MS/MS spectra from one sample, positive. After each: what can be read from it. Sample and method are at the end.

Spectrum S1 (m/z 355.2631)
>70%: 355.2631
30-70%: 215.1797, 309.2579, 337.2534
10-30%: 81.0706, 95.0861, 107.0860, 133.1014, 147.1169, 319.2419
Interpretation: The ion is C24H35O2+. Class: Steroids and steroid derivatives. Retention time: 5.9 min.
Peak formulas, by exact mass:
  355.2631: precursor
  337.2534: C24H33O+ (loss of H2O)
  319.2419: C24H31+ (loss of 2 H2O)
  309.2579: C23H33+ (loss of CH2O2)
  215.1797: C16H23+
  147.1169: C11H15+
  133.1014: C10H13+
  107.0860: C8H11+
  95.0861: C7H11+
  81.0706: C6H9+

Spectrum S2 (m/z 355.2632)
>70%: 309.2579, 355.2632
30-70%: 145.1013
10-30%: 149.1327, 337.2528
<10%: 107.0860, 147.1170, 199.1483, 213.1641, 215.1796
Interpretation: The ion is C24H35O2+. Class: Steroids and steroid derivatives. Retention time: 4.7 min.
Peak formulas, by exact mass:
  355.2632: precursor
  337.2528: C24H33O+ (loss of H2O)
  309.2579: C23H33+ (loss of CH2O2)
  215.1796: C16H23+
  213.1641: C16H21+
  199.1483: C15H19+
  149.1327: C11H17+
  147.1170: C11H15+
  145.1013: C11H13+
  107.0860: C8H11+

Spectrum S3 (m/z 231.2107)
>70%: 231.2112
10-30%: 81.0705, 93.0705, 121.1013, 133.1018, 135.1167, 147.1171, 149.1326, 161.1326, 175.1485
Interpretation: The ion is C17H27+. Retention time: 5.0 min.
Peak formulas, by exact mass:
  231.2112: precursor
  175.1485: C13H19+ (loss of C4H8)
  161.1326: C12H17+ (loss of C5H10)
  149.1326: C11H17+ (loss of C6H10)
  147.1171: C11H15+ (loss of C6H12)
  135.1167: C10H15+ (loss of C7H12)
  133.1018: C10H13+ (loss of C7H14)
  121.1013: C9H13+
  93.0705: C7H9+
  81.0705: C6H9+

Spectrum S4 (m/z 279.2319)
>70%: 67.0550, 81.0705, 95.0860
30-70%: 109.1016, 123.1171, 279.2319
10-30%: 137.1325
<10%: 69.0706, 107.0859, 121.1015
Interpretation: The ion is C18H31O2+. Class: Fatty Acyls. Retention time: 6.1 min.
Peak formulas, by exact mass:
  279.2319: precursor
  137.1325: C10H17+
  123.1171: C9H15+
  121.1015: C9H13+
  109.1016: C8H13+
  107.0859: C8H11+
  95.0860: C7H11+
  81.0705: C6H9+
  69.0706: C5H9+
  67.0550: C5H7+

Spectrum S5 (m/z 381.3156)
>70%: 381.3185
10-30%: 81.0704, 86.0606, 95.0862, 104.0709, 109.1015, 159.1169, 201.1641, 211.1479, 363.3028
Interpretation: The ion is C27H41O+. Class: Steroids and steroid derivatives. Retention time: 4.6 min.
Peak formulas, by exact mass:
  381.3185: precursor
  211.1479: C16H19+
  201.1641: C15H21+
  159.1169: C12H15+
  109.1015: C8H13+
  95.0862: C7H11+
  81.0704: C6H9+
Candidates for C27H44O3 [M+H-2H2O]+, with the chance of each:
  Calcitriol, C=C1C(=CC=C2CCCC3(C)C2CCC3C(C)CCCC(C)(C)O)CC(O)CC1O, p=16%
  something else, p=84%

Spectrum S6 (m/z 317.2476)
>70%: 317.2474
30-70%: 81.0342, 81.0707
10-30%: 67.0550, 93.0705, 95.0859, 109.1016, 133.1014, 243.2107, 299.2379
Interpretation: The ion is C21H33O2+. Retention time: 4.8 min.
Peak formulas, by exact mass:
  317.2474: precursor
  299.2379: C21H31O+ (loss of H2O)
  243.2107: C18H27+ (loss of C3H6O2)
  133.1014: C10H13+
  109.1016: C8H13+
  95.0859: C7H11+
  93.0705: C7H9+
  81.0707: C6H9+
  81.0342: C5H5O+
  67.0550: C5H7+

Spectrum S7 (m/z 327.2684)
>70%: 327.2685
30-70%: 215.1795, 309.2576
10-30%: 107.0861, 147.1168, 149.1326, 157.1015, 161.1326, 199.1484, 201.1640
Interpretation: The ion is C23H35O+. Class: Steroids and steroid derivatives. Retention time: 4.7 min.
Peak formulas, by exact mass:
  327.2685: precursor
  309.2576: C23H33+ (loss of H2O)
  215.1795: C16H23+
  201.1640: C15H21+
  199.1484: C15H19+
  161.1326: C12H17+
  157.1015: C12H13+
  149.1326: C11H17+
  147.1168: C11H15+
  107.0861: C8H11+
Candidates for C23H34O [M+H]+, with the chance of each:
  C=C1C=CCC23CCC4C(CCC5CC(O)CCC54C)C2CCC13, p=7%
  C#CC(C)C1CCC2C3CC=C4CC(O)CCC4(C)C3CCC12C, p=6%
  CC1CC(O)CC2CCC3=C4CCC5CCCCC5C4=CCC3C12, p=3%
  something else, p=84%

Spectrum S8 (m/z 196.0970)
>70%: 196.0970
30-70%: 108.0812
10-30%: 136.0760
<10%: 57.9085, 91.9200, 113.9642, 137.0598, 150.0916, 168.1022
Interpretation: The ion is C10H14NO3+. Retention time: 2.6 min.
Peak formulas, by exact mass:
  196.0970: precursor
  168.1022: C9H14NO2+ (loss of CO)
  150.0916: C9H12NO+ (loss of CH2O2)
  137.0598: C8H9O2+ (loss of C2H5NO)
  136.0760: C8H10NO+ (loss of C2H4O2)
  108.0812: C7H10N+ (loss of C3H4O3)

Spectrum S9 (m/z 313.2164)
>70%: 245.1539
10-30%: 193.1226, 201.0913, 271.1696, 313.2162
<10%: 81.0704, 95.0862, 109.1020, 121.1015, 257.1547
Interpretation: The ion is C21H29O2+. Retention time: 5.2 min.
Peak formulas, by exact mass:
  313.2162: precursor
  271.1696: C18H23O2+ (loss of C3H6)
  257.1547: C17H21O2+ (loss of C4H8)
  245.1539: C16H21O2+ (loss of C5H8)
  201.0913: C13H13O2+
  193.1226: C12H17O2+
  109.1020: C8H13+
  95.0862: C7H11+
  81.0704: C6H9+
Candidates, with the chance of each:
  11-Hydroxy-THC, CCCCCc1cc(O)c2c(c1)OC(C)(C)C1CCC(CO)=CC21 as [M+H-H2O]+, p=35%
  8-Hydroxy-delta-9-THC, CCCCCc1cc(O)c2c(c1)OC(C)(C)C1CC(O)C(C)=CC21 as [M+H-H2O]+, p=11%
  7-Hydroxycannabidiol, C=C(C)C1CCC(CO)=CC1c1c(O)cc(CCCCC)cc1O as [M+H-H2O]+, p=10%
  C=C(C)C1CCC(C)=C2Oc3cc(CCCCC)cc(O)c3C21 as [M+H]+, p=6%
  C=C1CCC2C(c3c(O)cc(CCCCC)cc3OC2(C)C)C1O as [M+H-H2O]+, p=4%
  something else, p=34%

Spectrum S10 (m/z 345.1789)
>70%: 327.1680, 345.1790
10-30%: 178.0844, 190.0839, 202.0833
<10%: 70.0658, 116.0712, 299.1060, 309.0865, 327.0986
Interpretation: Not annotated. Retention time: 3.0 min.

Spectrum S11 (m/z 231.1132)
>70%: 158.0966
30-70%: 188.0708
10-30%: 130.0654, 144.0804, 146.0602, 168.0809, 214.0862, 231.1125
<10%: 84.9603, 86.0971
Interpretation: [M+H]+, C13H14N2O2, CC1NC(C(=O)O)Cc2c1[nH]c1ccccc21, Tetrahydroharman-3-carboxylic acid [level 2]. Compound class: Alkaloids and derivatives > Harmala alkaloids. Retention time: 1.6 min.
Peak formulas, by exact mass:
  231.1125: precursor
  214.0862: C13H12NO2+ (loss of NH3)
  188.0708: C11H10NO2+ (loss of C2H5N)
  168.0809: C12H10N+ (loss of CH5NO2)
  158.0966: C11H12N+ (loss of C2H3NO2)
  146.0602: C9H8NO+ (loss of C4H7NO)
  144.0804: C10H10N+ (loss of C3H5NO2)
  130.0654: C9H8N+ indolylmethyl (quinolinium)

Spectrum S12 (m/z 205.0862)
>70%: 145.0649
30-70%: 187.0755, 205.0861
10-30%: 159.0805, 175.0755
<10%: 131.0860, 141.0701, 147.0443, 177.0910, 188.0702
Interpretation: The ion is C12H13O3+. Retention time: 3.0 min.
Peak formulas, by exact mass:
  205.0861: precursor
  187.0755: C12H11O2+ (loss of H2O)
  175.0755: C11H11O2+ (loss of CH2O)
  159.0805: C11H11O+ (loss of CH2O2)
  145.0649: C10H9O+ (loss of C2H4O2)
Candidates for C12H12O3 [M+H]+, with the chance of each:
  3-(3-oxo-1,2-dihydroinden-5-yl)propanoic acid, O=C(O)CCc1ccc2c(c1)C(=O)CC2, p=4%
  2-(6-methyl-3-oxo-1,2-dihydroinden-1-yl)acetic acid, Cc1ccc2c(c1)C(CC(=O)O)CC2=O, p=4%
  2-(5-methyl-3-oxo-1,2-dihydroinden-1-yl)acetic acid, Cc1ccc2c(c1)C(=O)CC2CC(=O)O, p=3%
  something else, p=89%

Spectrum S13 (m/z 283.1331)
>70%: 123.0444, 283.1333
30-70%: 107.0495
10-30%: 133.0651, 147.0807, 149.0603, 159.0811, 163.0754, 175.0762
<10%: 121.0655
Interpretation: The ion is C18H19O3+. Retention time: 2.8 min.
Peak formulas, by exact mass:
  283.1333: precursor
  175.0762: C11H11O2+
  163.0754: C10H11O2+
  159.0811: C11H11O+
  149.0603: C9H9O2+
  147.0807: C10H11O+
  133.0651: C9H9O+
  123.0444: C7H7O2+
  121.0655: C8H9O+
  107.0495: C7H7O+

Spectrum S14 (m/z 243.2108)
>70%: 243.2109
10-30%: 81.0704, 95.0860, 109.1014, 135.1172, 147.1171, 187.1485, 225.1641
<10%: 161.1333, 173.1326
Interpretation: The ion is C18H27+. Retention time: 4.6 min.
Peak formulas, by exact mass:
  243.2109: precursor
  187.1485: C14H19+ (loss of C4H8)
  173.1326: C13H17+ (loss of C5H10)
  161.1333: C12H17+ (loss of C6H10)
  147.1171: C11H15+ (loss of C7H12)
  135.1172: C10H15+
  109.1014: C8H13+
  95.0860: C7H11+
  81.0704: C6H9+

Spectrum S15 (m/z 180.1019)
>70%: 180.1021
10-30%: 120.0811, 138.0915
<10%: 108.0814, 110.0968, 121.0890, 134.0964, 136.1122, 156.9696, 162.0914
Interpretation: The ion is C10H14NO2+. Retention time: 4.3 min.
Peak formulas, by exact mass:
  180.1021: precursor
  162.0914: C10H12NO+ (loss of H2O)
  138.0915: C8H12NO+ (loss of C2H2O)
  136.1122: C9H14N+ (loss of CO2)
  134.0964: C9H12N+ (loss of CH2O2)
  121.0890: C8H11N+•
  120.0811: C8H10N+ (loss of C2H4O2)
  110.0968: C7H12N+ (loss of C3H2O2)
  108.0814: C7H10N+ (loss of C3H4O2)

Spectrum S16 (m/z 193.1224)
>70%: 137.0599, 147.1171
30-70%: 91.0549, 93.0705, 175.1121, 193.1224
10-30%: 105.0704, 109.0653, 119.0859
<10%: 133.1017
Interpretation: The ion is C12H17O2+. Retention time: 4.5 min.
Peak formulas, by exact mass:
  193.1224: precursor
  175.1121: C12H15O+ (loss of H2O)
  147.1171: C11H15+ (loss of CH2O2)
  137.0599: C8H9O2+ (loss of C4H8)
  133.1017: C10H13+ (loss of C2H4O2)
  119.0859: C9H11+ (loss of C3H6O2)
  109.0653: C7H9O+ (loss of C5H8O)
  105.0704: C8H9+ (loss of C4H8O2)
  93.0705: C7H9+
  91.0549: C7H7+

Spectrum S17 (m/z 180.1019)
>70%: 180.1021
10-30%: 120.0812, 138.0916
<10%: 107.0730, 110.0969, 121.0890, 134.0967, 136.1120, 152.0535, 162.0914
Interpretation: The ion is C10H14NO2+. Retention time: 3.2 min.
Peak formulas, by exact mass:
  180.1021: precursor
  162.0914: C10H12NO+ (loss of H2O)
  138.0916: C8H12NO+ (loss of C2H2O)
  136.1120: C9H14N+ (loss of CO2)
  134.0967: C9H12N+ (loss of CH2O2)
  121.0890: C8H11N+•
  120.0812: C8H10N+ (loss of C2H4O2)
  110.0969: C7H12N+ (loss of C3H2O2)

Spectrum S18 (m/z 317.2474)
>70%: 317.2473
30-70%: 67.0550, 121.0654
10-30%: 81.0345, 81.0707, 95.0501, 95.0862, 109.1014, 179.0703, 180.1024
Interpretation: The ion is C21H33O2+. Retention time: 4.5 min.
Peak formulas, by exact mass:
  317.2473: precursor
  121.0654: C8H9O+
  109.1014: C8H13+
  95.0862: C7H11+
  95.0501: C6H7O+
  81.0707: C6H9+
  81.0345: C5H5O+
  67.0550: C5H7+

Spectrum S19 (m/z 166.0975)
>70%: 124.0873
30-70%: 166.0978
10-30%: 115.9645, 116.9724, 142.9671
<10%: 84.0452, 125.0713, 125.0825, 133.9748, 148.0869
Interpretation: Ion C8H12N3O+, likely [M+H]+ of C8H11N3O; structure open. Retention time: 5.1 min.
Peak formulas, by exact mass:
  166.0978: precursor
  125.0713: C6H9N2O+ (loss of C2H3N)
  124.0873: C6H10N3+ (loss of C2H2O)
  84.0452: C4H6NO+ (loss of C4H6N2)

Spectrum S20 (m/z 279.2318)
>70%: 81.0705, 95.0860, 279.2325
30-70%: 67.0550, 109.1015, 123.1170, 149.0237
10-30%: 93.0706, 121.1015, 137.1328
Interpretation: The ion is C18H31O2+. Class: Fatty Acyls. Retention time: 4.6 min.
Peak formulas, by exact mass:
  279.2325: precursor
  137.1328: C10H17+
  123.1170: C9H15+
  121.1015: C9H13+
  109.1015: C8H13+
  95.0860: C7H11+
  93.0706: C7H9+
  81.0705: C6H9+
  67.0550: C5H7+

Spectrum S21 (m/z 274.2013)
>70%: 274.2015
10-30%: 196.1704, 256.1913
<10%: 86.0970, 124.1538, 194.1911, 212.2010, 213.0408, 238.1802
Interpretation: Ion C14H28NO4+, likely [M+H]+ of C14H27NO4; structure open. Retention time: 0.9 min.
Peak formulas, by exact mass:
  274.2015: precursor
  256.1913: C14H26NO3+ (loss of H2O)
  238.1802: C14H24NO2+ (loss of 2 H2O)
  212.2010: C13H26NO+ (loss of CH2O3)
  196.1704: C12H22NO+ (loss of C2H6O3)
  194.1911: C13H24N+ (loss of CH4O4)
  86.0970: C5H12N+

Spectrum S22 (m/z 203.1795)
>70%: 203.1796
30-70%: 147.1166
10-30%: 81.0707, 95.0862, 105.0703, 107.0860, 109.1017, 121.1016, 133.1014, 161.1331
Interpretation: The ion is C15H23+. Retention time: 5.0 min.
Peak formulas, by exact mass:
  203.1796: precursor
  161.1331: C12H17+ (loss of C3H6)
  147.1166: C11H15+ (loss of C4H8)
  133.1014: C10H13+ (loss of C5H10)
  121.1016: C9H13+ (loss of C6H10)
  109.1017: C8H13+ (loss of C7H10)
  107.0860: C8H11+ (loss of C7H12)
  105.0703: C8H9+ (loss of C7H14)
  95.0862: C7H11+
  81.0707: C6H9+

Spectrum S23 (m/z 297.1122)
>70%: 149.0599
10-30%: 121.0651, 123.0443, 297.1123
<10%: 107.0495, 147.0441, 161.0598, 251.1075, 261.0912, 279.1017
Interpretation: The ion is C18H17O4+. Retention time: 3.1 min.
Peak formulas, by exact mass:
  297.1123: precursor
  279.1017: C18H15O3+ (loss of H2O)
  261.0912: C18H13O2+ (loss of 2 H2O)
  161.0598: C10H9O2+
  149.0599: C9H9O2+
  147.0441: C9H7O2+
  123.0443: C7H7O2+
  121.0651: C8H9O+
  107.0495: C7H7O+

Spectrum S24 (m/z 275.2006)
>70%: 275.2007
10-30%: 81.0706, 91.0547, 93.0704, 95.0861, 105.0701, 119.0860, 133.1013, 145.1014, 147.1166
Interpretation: The ion is C18H27O2+. Class: Fatty Acyls. Retention time: 5.2 min.
Peak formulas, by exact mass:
  275.2007: precursor
  147.1166: C11H15+
  145.1014: C11H13+
  133.1013: C10H13+
  119.0860: C9H11+
  105.0701: C8H9+
  95.0861: C7H11+
  93.0704: C7H9+
  91.0547: C7H7+
  81.0706: C6H9+

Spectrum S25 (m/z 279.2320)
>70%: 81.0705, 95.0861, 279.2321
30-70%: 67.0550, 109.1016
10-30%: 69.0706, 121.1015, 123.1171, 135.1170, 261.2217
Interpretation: The ion is C18H31O2+. Class: Fatty Acyls. Possibly formed in the source. Retention time: 5.7 min.
Peak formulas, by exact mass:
  279.2321: precursor
  261.2217: C18H29O+ (loss of H2O)
  135.1170: C10H15+
  123.1171: C9H15+
  121.1015: C9H13+
  109.1016: C8H13+
  95.0861: C7H11+
  81.0705: C6H9+
  69.0706: C5H9+
  67.0550: C5H7+

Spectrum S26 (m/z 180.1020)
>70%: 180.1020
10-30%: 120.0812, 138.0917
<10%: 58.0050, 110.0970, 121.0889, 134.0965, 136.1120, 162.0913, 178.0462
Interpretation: The ion is C10H14NO2+. Retention time: 3.8 min.
Peak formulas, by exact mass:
  180.1020: precursor
  162.0913: C10H12NO+ (loss of H2O)
  138.0917: C8H12NO+ (loss of C2H2O)
  136.1120: C9H14N+ (loss of CO2)
  134.0965: C9H12N+ (loss of CH2O2)
  121.0889: C8H11N+•
  120.0812: C8H10N+ (loss of C2H4O2)
  110.0970: C7H12N+ (loss of C3H2O2)

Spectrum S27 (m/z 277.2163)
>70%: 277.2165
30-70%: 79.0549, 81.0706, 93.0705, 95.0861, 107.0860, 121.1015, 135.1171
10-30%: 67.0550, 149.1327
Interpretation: The ion is C18H29O2+. Retention time: 5.4 min.
Peak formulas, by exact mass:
  277.2165: precursor
  149.1327: C11H17+
  135.1171: C10H15+
  121.1015: C9H13+
  107.0860: C8H11+
  95.0861: C7H11+
  93.0705: C7H9+
  81.0706: C6H9+
  79.0549: C6H7+
  67.0550: C5H7+

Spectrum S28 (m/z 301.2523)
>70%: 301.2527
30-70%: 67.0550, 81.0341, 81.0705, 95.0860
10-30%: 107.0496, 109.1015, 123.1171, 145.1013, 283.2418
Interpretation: The ion is C21H33O+. Retention time: 5.8 min.
Peak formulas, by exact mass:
  301.2527: precursor
  283.2418: C21H31+ (loss of H2O)
  145.1013: C11H13+
  123.1171: C9H15+
  109.1015: C8H13+
  107.0496: C7H7O+
  95.0860: C7H11+
  81.0705: C6H9+
  81.0341: C5H5O+
  67.0550: C5H7+
Candidates, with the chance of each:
  2-[(1E,8Z,11Z)-heptadeca-1,8,11-trienyl]furan, CCCCCC=CCC=CCCCCCC=Cc1ccco1 as [M+H]+, p=44%
  1,4-Epoxy-16-hydroxyheneicos-1,3,12,14-tetraene, CCCCCC(O)C=CC=CCCCCCCCc1ccco1 as [M+H-H2O]+, p=9%
  something else, p=47%

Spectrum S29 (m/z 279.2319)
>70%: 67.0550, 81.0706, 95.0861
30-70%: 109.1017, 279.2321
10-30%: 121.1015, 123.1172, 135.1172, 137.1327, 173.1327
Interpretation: The ion is C18H31O2+. Class: Fatty Acyls. Retention time: 5.4 min.
Peak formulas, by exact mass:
  279.2321: precursor
  137.1327: C10H17+
  135.1172: C10H15+
  123.1172: C9H15+
  121.1015: C9H13+
  109.1017: C8H13+
  95.0861: C7H11+
  81.0706: C6H9+
  67.0550: C5H7+

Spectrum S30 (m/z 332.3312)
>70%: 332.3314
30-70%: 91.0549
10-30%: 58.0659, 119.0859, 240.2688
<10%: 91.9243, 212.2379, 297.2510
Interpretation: Best ion formula, uncertain: C23H42N+. Retention time: 5.7 min.
Peak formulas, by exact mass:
  332.3314: precursor
  240.2688: C16H34N+ (loss of C7H8)
  119.0859: C9H11+
  91.0549: C7H7+
  58.0659: C3H8N+

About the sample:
Sample origin: Homo sapiens
MS platform: Q Exactive
Study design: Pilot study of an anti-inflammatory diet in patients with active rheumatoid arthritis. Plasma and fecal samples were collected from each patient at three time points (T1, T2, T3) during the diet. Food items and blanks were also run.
Time: visit T3
Extract: methanol-water (1:1)
Material: feces
Treatment: anti-inflammatory diet
Clinical group: rheumatoid arthritis
Method: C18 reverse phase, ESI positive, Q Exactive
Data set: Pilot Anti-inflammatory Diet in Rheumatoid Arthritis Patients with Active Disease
